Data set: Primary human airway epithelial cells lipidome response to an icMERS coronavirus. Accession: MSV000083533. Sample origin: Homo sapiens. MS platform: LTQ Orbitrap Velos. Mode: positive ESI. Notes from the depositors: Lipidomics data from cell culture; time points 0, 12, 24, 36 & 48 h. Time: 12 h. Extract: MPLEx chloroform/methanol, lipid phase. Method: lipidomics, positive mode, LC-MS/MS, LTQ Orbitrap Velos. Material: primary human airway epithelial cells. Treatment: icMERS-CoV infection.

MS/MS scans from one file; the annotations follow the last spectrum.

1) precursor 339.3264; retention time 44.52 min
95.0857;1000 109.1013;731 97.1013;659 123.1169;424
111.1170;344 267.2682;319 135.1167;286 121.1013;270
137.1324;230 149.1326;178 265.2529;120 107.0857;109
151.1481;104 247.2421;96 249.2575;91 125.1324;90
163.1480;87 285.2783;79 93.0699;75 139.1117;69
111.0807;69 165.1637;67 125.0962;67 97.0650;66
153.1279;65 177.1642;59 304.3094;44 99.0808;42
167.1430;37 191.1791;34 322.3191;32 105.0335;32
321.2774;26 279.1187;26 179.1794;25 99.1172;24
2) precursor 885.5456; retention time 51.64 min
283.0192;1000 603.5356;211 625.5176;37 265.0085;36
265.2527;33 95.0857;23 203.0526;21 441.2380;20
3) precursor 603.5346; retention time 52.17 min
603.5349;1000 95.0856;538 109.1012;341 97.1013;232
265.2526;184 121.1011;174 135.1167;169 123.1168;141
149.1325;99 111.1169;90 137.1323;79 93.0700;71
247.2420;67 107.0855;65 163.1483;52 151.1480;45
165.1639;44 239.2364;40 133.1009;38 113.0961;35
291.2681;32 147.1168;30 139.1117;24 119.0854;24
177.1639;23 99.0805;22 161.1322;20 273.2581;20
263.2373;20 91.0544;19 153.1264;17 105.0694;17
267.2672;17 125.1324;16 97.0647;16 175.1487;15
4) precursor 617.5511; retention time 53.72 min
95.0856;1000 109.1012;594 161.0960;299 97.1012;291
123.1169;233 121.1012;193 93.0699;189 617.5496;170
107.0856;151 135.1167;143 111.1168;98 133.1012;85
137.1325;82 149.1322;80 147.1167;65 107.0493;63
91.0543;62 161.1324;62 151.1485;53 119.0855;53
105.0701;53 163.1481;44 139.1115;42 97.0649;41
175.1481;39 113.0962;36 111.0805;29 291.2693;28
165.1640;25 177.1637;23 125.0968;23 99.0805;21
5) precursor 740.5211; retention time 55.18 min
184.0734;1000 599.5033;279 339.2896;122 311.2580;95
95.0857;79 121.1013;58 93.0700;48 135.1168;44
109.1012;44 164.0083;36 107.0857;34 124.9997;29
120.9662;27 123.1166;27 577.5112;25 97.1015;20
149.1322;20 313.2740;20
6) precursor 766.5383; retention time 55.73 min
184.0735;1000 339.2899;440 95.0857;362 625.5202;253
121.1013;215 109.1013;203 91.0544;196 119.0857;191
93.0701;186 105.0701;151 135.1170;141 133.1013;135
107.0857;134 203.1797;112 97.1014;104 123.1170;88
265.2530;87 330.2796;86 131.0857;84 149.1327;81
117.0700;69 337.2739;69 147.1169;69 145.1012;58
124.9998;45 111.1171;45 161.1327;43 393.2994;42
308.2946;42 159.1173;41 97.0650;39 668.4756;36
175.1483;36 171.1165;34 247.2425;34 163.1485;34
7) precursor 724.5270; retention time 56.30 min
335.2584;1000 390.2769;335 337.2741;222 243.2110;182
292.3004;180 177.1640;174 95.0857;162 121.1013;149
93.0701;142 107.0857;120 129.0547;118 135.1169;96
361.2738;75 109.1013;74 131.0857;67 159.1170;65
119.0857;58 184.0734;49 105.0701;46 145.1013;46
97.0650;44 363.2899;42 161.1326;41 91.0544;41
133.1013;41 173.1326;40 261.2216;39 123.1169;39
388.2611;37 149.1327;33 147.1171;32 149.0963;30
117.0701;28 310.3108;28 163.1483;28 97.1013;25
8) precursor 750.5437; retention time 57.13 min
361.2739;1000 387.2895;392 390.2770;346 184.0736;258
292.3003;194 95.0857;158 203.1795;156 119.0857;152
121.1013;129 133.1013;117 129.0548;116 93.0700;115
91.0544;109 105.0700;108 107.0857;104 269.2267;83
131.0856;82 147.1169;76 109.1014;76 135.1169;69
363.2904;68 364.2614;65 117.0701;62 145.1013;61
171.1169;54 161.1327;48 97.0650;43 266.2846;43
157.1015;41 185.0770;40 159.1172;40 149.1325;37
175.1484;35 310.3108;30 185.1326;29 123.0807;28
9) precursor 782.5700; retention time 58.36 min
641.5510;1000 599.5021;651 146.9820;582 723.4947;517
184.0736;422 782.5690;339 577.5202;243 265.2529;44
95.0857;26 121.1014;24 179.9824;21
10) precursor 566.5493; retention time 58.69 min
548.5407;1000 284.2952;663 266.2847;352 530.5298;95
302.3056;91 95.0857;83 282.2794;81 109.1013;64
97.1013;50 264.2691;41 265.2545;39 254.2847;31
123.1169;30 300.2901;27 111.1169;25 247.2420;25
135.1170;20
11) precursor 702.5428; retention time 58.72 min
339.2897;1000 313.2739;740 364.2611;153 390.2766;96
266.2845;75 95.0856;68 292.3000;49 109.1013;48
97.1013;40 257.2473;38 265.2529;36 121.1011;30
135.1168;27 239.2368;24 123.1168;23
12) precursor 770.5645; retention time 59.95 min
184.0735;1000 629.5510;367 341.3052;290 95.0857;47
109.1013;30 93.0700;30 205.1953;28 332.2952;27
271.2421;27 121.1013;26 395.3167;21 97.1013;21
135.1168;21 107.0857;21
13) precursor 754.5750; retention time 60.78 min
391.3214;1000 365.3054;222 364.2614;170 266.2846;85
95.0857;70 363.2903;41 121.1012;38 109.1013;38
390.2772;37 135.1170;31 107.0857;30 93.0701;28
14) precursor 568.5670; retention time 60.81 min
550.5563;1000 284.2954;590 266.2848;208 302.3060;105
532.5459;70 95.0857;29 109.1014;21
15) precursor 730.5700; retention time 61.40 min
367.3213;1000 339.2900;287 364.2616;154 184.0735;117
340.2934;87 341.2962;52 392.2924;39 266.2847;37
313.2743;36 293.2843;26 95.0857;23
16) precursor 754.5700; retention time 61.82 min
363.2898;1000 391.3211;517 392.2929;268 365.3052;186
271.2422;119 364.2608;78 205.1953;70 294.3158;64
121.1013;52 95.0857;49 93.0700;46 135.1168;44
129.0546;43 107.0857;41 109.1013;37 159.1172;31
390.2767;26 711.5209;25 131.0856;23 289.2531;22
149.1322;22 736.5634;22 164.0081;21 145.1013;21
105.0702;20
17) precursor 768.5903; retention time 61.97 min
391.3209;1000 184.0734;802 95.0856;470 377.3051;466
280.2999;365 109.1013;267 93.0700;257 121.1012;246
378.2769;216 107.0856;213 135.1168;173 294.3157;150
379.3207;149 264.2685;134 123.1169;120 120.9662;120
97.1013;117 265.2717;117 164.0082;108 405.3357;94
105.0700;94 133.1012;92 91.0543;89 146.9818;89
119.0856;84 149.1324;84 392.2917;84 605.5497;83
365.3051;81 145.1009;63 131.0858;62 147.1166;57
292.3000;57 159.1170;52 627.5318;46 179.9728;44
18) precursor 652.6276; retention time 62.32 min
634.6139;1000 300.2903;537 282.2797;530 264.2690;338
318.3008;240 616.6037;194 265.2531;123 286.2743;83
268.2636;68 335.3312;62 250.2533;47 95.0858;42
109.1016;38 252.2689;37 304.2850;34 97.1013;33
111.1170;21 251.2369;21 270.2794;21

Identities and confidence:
1 (339.3264): Main product ions: 267.2682 C18H35O+, 123.1169 C9H15+, 111.1170 C8H15+, 109.1013 C8H13+, 97.1013 C7H13+, 95.0857 C7H11+. C22H43O2+; most likely C22H42O2 as [M+H]+. No structure assigned. Confidence 0.70.
2 (885.5456): C45H83NaO13P+; most likely C45H83O13P as [M+Na]+. No structure assigned. Likely class: Glycerophospholipids.
3 (603.5346): C39H71O4+; most likely C39H72O5 as [M+H-H2O]+. No structure assigned. Likely class: Glycerolipids.
4 (617.5511): Main product ions: 161.0960 C11H13O+, 109.1012 C8H13+, 95.0856 C7H11+. Ion formula C40H73O4+; adduct and structure open. Likely class: Glycerolipids. Confidence 0.94.
5 (740.5211): Ion formula C41H75NO8P+; adduct and structure open. Likely class: Glycerophospholipids.
6 (766.5383): Ion formula C43H77NO8P+; adduct and structure open. Likely class: Glycerophospholipids. Confidence 1.00.
7 (724.5270): Ion formula C41H75NO7P+; adduct and structure open. Likely class: Glycerophospholipids.
8 (750.5437): Ion formula C43H77NO7P+; adduct and structure open. Likely class: Glycerophospholipids.
9 (782.5700): Ion formula C42H82NNaO8P+; adduct and structure open. Likely class: Glycerophospholipids. Confidence 0.97.
10 (566.5493): Main product ions: 548.5407 C36H70NO2+, 530.5298 C36H68NO+, 302.3056 C18H40NO2+, 284.2952 C18H38NO+, 266.2847 C18H36N+, 95.0857 C7H11+. C36H72NO3+; most likely C36H71NO3 as [M+H]+. No structure assigned. Likely class: Sphingolipids. Confidence 0.97.
11 (702.5428): Main product ions: 390.2766 C20H41NO4P+, 364.2611 C18H39NO4P+, 339.2897 C21H39O3+, 313.2739 C19H37O3+. Ion formula C39H77NO7P+; adduct and structure open. Likely class: Glycerophospholipids. Confidence 0.99.
12 (770.5645): Ion formula C43H81NO8P+; adduct and structure open. Likely class: Glycerophospholipids.
13 (754.5750): Ion formula C43H81NO7P+; adduct and structure open. Likely class: Glycerophospholipids.
14 (568.5670): [M+H]+ of Cer 36:0;O2, C36H73NO3; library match, given at the level the spectrum supports. Belongs to ceramide.
15 (730.5700): Ion formula C41H81NO7P+; adduct and structure open. Likely class: Glycerophospholipids.
16 (754.5700): Peaks explained: 392.2929 C20H43NO4P+, 391.3211 C25H43O3+, 363.2898 C23H39O3+. [M+H]+ of PE O-38:4, C43H80NO7P; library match, given at the level the spectrum supports. Sum composition; the individual chains are not resolved. Compound class: ether phosphatidylethanolamine.
17 (768.5903): Ion formula C44H83NO7P+; adduct and structure open. Likely class: Glycerophospholipids.
18 (652.6276): Level 3: related to Cer 40:1;O2, with +CH2O (+30.0106 Da). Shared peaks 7, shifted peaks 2. That gives C41H81NO4 ([M+H]+). The scaffold is a hypothesis.
